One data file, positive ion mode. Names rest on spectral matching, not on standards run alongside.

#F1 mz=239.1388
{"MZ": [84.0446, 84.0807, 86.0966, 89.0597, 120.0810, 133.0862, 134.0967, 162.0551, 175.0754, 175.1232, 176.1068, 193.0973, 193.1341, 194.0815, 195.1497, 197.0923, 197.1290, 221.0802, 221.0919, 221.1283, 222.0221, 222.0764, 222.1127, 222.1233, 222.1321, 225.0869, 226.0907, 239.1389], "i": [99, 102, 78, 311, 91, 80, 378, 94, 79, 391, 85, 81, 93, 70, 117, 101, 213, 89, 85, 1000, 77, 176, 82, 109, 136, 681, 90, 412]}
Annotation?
Composition C12H19N2O3+; not identified further. Observed at 136 s.
Peak formulas, by exact mass: 239.1389 C12H19N2O3+ (precursor) | 222.1127 C12H16NO3+ (NH3 lost) | 221.1283 C12H17N2O2+ (H2O lost) | 197.1290 C10H17N2O2+ (C2H2O lost) | 197.0923 C9H13N2O3+ (C3H6 lost) | 195.1497 C11H19N2O+ (CO2 lost) | 194.0815 C10H12NO3+ (C2H7N lost) | 193.1341 C11H17N2O+ (CH2O2 lost) | 193.0973 C10H13N2O2+ (C2H6O lost) | 176.1068 C11H14NO+ (CH5NO2 lost) | 175.1232 C11H15N2+ (CH2O2 + H2O lost) | 175.0754 C11H11O2+ (CH8N2O lost) | 162.0551 C9H8NO2+ (C3H11NO lost) | 134.0967 C9H12N+ | 120.0810 C8H10N+ | 86.0966 C5H12N+ | 84.0807 C5H10N+ | 84.0446 C4H6NO+

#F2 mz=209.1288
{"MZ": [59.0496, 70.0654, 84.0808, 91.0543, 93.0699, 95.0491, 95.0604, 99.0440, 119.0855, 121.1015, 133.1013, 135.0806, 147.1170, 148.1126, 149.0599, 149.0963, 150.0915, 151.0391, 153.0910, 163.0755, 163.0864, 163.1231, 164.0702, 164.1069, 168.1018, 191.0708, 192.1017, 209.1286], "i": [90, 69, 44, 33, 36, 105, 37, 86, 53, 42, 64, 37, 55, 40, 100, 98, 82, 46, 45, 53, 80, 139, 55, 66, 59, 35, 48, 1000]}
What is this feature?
Composition C11H17N2O2+; not identified further. Observed at 136 s.
Peak formulas, by exact mass: 209.1286 C11H17N2O2+ (precursor) | 192.1017 C11H14NO2+ (NH3 lost) | 168.1018 C9H14NO2+ (C2H3N lost) | 164.1069 C10H14NO+ (CH3NO lost) | 164.0702 C9H10NO2+ (C2H7N lost) | 163.1231 C10H15N2+ (CH2O2 lost) | 163.0864 C9H11N2O+ (C2H6O lost) | 163.0755 C10H11O2+ (CH6N2 lost) | 153.0910 C9H13O2+ (C2H4N2 lost) | 150.0915 C9H12NO+ (C2H5NO lost) | 149.0963 C10H13O+ (CH4N2O lost) | 149.0599 C9H9O2+ (C2H8N2 lost) | 148.1126 C10H14N+ (CH3NO2 lost) | 135.0806 C9H11O+ (C2H6N2O lost) | 133.1013 C10H13+ (CH4N2O2 lost) | 121.1015 C9H13+ (C2H4N2O2 lost) | 119.0855 C9H11+ (C2H6N2O2 lost) | 99.0440 C5H7O2+ | 95.0604 C5H7N2+ | 95.0491 C6H7O+ | 93.0699 C7H9+ | 91.0543 C7H7+ | 84.0808 C5H10N+ | 70.0654 C4H8N+ | 59.0496 C3H7O+

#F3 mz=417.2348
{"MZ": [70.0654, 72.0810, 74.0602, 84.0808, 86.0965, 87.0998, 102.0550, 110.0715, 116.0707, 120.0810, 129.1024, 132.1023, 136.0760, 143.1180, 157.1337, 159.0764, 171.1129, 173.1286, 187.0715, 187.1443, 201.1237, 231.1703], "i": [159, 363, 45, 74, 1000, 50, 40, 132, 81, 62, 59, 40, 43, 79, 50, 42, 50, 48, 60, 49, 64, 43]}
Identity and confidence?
Ion C18H33N4O7+, likely [M+H]+ of C18H32N4O7; structure open. Observed at 139 s.
Peak formulas, by exact mass: 231.1703 C11H23N2O3+ | 201.1237 C9H17N2O3+ | 187.1443 C9H19N2O2+ | 187.0715 C7H11N2O4+ | 173.1286 C8H17N2O2+ | 171.1129 C8H15N2O2+ | 159.0764 C6H11N2O3+ | 157.1337 C8H17N2O+ | 143.1180 C7H15N2O+ | 136.0760 C8H10NO+ | 132.1023 C6H14NO2+ | 129.1024 C6H13N2O+ | 120.0810 C8H10N+ | 116.0707 C5H10NO2+ | 110.0715 C5H8N3+ | 102.0550 C4H8NO2+ | 86.0965 C5H12N+ | 84.0808 C5H10N+ | 74.0602 C3H8NO+ | 72.0810 C4H10N+ | 70.0654 C4H8N+

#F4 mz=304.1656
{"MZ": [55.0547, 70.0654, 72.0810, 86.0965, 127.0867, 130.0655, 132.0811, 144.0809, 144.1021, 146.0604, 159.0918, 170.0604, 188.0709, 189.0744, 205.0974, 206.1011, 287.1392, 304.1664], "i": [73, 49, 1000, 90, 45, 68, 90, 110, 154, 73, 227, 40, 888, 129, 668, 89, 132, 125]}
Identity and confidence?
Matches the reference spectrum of Val-trp. Formula C16H21N3O3, ion [M+H]+, structure CC(C)C(N)C(=O)NC(Cc1c[nH]c2ccccc12)C(=O)O. Belongs to Organic acids and derivatives / Carboxylic acids and derivatives. Observed at 139 s.
Peak formulas, by exact mass: 304.1664 C16H22N3O3+ (precursor) | 287.1392 C16H19N2O3+ (NH3 lost) | 205.0974 C11H13N2O2+ (C5H9NO lost) | 188.0709 C11H10NO2+ | 170.0604 C11H8NO+ | 159.0918 C10H11N2+ tryptophan immonium | 146.0604 C9H8NO+ | 144.1021 C7H14NO2+ | 144.0809 C10H10N+ | 132.0811 C9H10N+ | 130.0655 C9H8N+ indolylmethyl (quinolinium) | 127.0867 C6H11N2O+ | 86.0965 C5H12N+ | 72.0810 C4H10N+ valine immonium | 70.0654 C4H8N+ | 55.0547 C4H7+

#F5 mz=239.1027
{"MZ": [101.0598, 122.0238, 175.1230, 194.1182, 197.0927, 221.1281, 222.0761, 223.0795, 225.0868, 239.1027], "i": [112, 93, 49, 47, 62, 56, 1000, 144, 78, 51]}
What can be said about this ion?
Composition C11H15N2O4+; not identified further. Observed at 139 s.
Peak formulas, by exact mass: 239.1027 C11H15N2O4+ (precursor) | 225.0868 C10H13N2O4+ (CH2 lost) | 222.0761 C11H12NO4+ (NH3 lost) | 197.0927 C9H13N2O3+ (C2H2O lost) | 122.0238 C6H4NO2+ | 101.0598 C5H9O2+

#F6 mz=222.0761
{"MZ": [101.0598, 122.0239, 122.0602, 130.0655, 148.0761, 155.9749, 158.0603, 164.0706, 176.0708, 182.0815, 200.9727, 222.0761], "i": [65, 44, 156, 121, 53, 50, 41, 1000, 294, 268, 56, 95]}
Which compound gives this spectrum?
Composition C11H12NO4+; not identified further. Co-elutes with F5, which gives this ion as a fragment: possibly formed in the source. Observed at 140 s.
Peak formulas, by exact mass: 222.0761 C11H12NO4+ (precursor) | 176.0708 C10H10NO2+ (CH2O2 lost) | 164.0706 C9H10NO2+ (C2H2O2 lost) | 158.0603 C10H8NO+ (CH2O2 + H2O lost) | 148.0761 C9H10NO+ (C2H2O3 lost) | 130.0655 C9H8N+ (C2H4O4 lost) | 122.0602 C7H8NO+ | 122.0239 C6H4NO2+ | 101.0598 C5H9O2+

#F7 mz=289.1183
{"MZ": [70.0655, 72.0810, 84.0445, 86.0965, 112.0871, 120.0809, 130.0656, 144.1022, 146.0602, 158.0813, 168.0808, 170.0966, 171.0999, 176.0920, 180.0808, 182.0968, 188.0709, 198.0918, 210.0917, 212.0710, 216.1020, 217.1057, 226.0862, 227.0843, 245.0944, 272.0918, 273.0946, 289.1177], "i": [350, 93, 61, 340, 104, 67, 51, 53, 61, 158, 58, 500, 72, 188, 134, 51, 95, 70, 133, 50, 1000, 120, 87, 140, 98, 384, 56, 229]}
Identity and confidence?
Ion C15H17N2O4+, likely [M+H]+ of C15H16N2O4; structure open. Class: Harmala alkaloids. Observed at 141 s.
Structure candidates for C15H16N2O4 [M+H]+, most likely first: O=C(O)CCC1NC(C(=O)O)Cc2c1[nH]c1ccccc21: 0.50 | O=C(O)CCC1(C(=O)O)NCCc2c1[nH]c1ccccc21: 0.05 | something else: 0.45
Peak formulas, by exact mass: 289.1177 C15H17N2O4+ (precursor) | 272.0918 C15H14NO4+ (NH3 lost) | 226.0862 C14H12NO2+ (CH5NO2 lost) | 216.1020 C13H14NO2+ (C2H3NO2 lost) | 212.0710 C13H10NO2+ (C2H7NO2 lost) | 210.0917 C14H12NO+ (CH5NO3 lost) | 198.0918 C13H12NO+ (C2H5NO3 lost) | 188.0709 C11H10NO2+ | 182.0968 C13H12N+ | 180.0808 C13H10N+ | 170.0966 C12H12N+ | 168.0808 C12H10N+ | 158.0813 C7H12NO3+ | 146.0602 C9H8NO+ | 130.0656 C9H8N+ | 120.0809 C8H10N+ | 86.0965 C5H12N+ | 84.0445 C4H6NO+ | 72.0810 C4H10N+ | 70.0655 C4H8N+

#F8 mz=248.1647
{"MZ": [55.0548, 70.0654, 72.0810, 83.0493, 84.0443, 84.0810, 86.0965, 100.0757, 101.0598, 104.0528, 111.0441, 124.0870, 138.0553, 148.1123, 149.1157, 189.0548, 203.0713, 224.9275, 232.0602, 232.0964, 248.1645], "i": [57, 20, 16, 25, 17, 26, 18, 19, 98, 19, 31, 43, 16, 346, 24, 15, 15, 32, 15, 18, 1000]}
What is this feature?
Composition C15H22NO2+; not identified further. Observed at 141 s.
Peak formulas, by exact mass: 248.1645 C15H22NO2+ (precursor) | 148.1123 C10H14N+ | 138.0553 C7H8NO2+ | 111.0441 C6H7O2+ | 101.0598 C5H9O2+ | 100.0757 C5H10NO+ | 86.0965 C5H12N+ | 84.0810 C5H10N+ | 84.0443 C4H6NO+ | 83.0493 C5H7O+ | 72.0810 C4H10N+ | 70.0654 C4H8N+ | 55.0548 C4H7+

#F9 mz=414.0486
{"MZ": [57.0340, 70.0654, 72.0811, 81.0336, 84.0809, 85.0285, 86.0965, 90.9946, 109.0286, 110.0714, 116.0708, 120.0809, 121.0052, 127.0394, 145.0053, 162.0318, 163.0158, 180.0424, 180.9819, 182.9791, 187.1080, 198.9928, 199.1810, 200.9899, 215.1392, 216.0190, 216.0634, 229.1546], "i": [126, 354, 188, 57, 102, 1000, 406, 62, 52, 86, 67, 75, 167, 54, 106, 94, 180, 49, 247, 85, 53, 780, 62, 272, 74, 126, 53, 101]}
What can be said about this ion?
Composition C12H23Cl3NO8+; not identified further. Class: Organooxygen compounds. Observed at 144 s.
Peak formulas, by exact mass: 216.0634 C6H15ClNO5+ | 216.0190 C6H12Cl2NO3+ | 198.9928 C6H9Cl2O3+ | 180.9819 C6H7Cl2O2+ | 180.0424 C6H11ClNO3+ | 163.0158 C6H8ClO3+ | 162.0318 C6H9ClNO2+ | 145.0053 C6H6ClO2+ | 127.0394 C6H7O3+ | 121.0052 C4H6ClO2+ | 109.0286 C6H5O2+ | 90.9946 C3H4ClO+ | 85.0285 C4H5O2+ | 81.0336 C5H5O+ | 57.0340 C3H5O+

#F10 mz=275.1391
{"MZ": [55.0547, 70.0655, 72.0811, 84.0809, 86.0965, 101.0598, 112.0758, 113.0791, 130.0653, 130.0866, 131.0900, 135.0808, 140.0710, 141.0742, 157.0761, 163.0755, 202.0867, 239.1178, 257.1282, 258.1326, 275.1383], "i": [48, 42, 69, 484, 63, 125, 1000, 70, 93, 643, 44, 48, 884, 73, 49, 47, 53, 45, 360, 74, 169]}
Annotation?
Ion C15H19N2O3+, likely [M+H]+ of C15H18N2O3; structure open. Observed at 145 s.
Structure candidates for C15H18N2O3 [M+H]+, most likely first: O=C(O)CCCCNCC(=O)c1c[nH]c2ccccc12 (in silico): 0.10 | something else: 0.90
Peak formulas, by exact mass: 275.1383 C15H19N2O3+ (precursor) | 257.1282 C15H17N2O2+ (H2O lost) | 239.1178 C15H15N2O+ (2 H2O lost) | 202.0867 C12H12NO2+ (C3H7NO lost) | 163.0755 C10H11O2+ | 157.0761 C10H9N2+ | 140.0710 C7H10NO2+ | 135.0808 C9H11O+ | 130.0866 C6H12NO2+ | 130.0653 C9H8N+ | 112.0758 C6H10NO+ | 101.0598 C5H9O2+ | 86.0965 C5H12N+ | 84.0809 C5H10N+ | 72.0811 C4H10N+ | 70.0655 C4H8N+ | 55.0547 C4H7+

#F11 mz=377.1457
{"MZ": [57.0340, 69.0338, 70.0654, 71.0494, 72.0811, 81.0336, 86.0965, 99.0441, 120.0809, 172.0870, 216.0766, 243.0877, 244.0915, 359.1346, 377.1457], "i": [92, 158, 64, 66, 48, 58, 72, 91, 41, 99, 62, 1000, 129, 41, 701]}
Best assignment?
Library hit: Riboflavin; C17H20N4O6; [M+H]+; Cc1cc2nc3c(=O)[nH]c(=O)nc-3n(CC(O)C(O)C(O)CO)c2cc1C. Compound class: Pteridines and derivatives. Observed at 146 s.
Peak formulas, by exact mass: 377.1457 C17H21N4O6+ (precursor) | 359.1346 C17H19N4O5+ (H2O lost) | 243.0877 C12H11N4O2+ | 216.0766 C11H10N3O2+ | 172.0870 C10H10N3+ | 99.0441 C5H7O2+ | 81.0336 C5H5O+ | 71.0494 C4H7O+ | 69.0338 C4H5O+ | 57.0340 C3H5O+

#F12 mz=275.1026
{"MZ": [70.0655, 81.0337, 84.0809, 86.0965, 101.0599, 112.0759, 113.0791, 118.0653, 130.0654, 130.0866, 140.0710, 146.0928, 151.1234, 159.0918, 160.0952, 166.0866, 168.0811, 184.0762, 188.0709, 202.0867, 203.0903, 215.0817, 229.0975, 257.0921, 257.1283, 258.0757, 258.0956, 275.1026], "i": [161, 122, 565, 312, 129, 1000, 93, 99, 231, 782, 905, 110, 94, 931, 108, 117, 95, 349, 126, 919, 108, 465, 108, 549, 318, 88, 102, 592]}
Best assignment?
Formula C14H14N2O4 ([M+H]+), rings plus double bonds: 9. No structure assigned. Observed at 148 s.
Peak formulas, by exact mass: 275.1026 C14H15N2O4+ (precursor) | 258.0757 C14H12NO4+ (NH3 lost) | 257.0921 C14H13N2O3+ (H2O lost) | 229.0975 C13H13N2O2+ (CH2O2 lost) | 215.0817 C12H11N2O2+ (C2H4O2 lost) | 202.0867 C12H12NO2+ (C2H3NO2 lost) | 188.0709 C11H10NO2+ (C3H5NO2 lost) | 184.0762 C12H10NO+ (C2H5NO3 lost) | 168.0811 C12H10N+ | 166.0866 C9H12NO2+ | 159.0918 C10H11N2+ | 140.0710 C7H10NO2+ | 130.0654 C9H8N+ | 118.0653 C8H8N+ | 112.0759 C6H10NO+ | 101.0599 C5H9O2+ | 84.0809 C5H10N+ | 81.0337 C5H5O+ | 70.0655 C4H8N+
